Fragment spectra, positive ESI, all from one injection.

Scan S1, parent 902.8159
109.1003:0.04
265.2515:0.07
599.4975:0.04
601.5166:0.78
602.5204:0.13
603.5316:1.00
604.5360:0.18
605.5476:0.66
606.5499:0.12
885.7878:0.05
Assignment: [M+NH4]+ of TG 54:3, C57H104O6 (rule-based lipid annotation). Retention 28.0 min. CE 25.
Assigned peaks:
- 109.1003 = C8H13+
- 265.2515 = C18H33O+
- 601.5166 = C39H69O4+
- 603.5316 = C39H71O4+
- 605.5476 = C39H73O4+
- 885.7878 = C57H105O6+

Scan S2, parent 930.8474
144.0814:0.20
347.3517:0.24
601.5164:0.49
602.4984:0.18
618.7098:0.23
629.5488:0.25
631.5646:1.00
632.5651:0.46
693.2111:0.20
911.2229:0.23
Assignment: Ion C59H112NO6+, likely [M+NH4]+ of C59H108O6; structure open. Likely class: Glycerolipids. (p = 0.97). Retention 27.9 min. CE 25.
Assigned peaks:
- 601.5164 = C39H69O4+
- 629.5488 = C41H73O4+
- 631.5646 = C41H75O4+

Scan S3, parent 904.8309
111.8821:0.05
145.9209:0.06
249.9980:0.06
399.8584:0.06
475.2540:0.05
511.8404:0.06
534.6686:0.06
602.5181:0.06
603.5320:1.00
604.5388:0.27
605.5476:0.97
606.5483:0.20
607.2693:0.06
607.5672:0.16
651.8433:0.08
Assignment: [M+NH4]+ of TG 54:2, C57H106O6 (rule-based lipid annotation). Retention 28.3 min. CE 25.
Assigned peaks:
- 603.5320 = C39H71O4+
- 604.5388 = C39H72O4+•
- 605.5476 = C39H73O4+

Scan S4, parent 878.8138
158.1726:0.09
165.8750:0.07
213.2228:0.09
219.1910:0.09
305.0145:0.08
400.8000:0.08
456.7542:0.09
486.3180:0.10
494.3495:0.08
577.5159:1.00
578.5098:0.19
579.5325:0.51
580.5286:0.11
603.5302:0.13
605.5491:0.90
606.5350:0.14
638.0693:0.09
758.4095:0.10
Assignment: Level 3: TG 52:1 | C55H104O6 | [M+NH4]+. Retention 28.3 min. CE 25.
Assigned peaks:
- 577.5159 = C37H69O4+
- 578.5098 = C36H68NO4+
- 579.5325 = C37H71O4+
- 580.5286 = C36H70NO4+
- 605.5491 = C39H73O4+

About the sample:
Sample origin: Hevea confusa
Instrument: Thermo LTQ XL
This injection: method: positive mode, reversed phase C18; material: latex; sample source: Latex; species: H. confusa; chromatography: Reversed phase; CERI L-column3 C18 Metal-Free column (100 x 2mm, 2µm)
Study: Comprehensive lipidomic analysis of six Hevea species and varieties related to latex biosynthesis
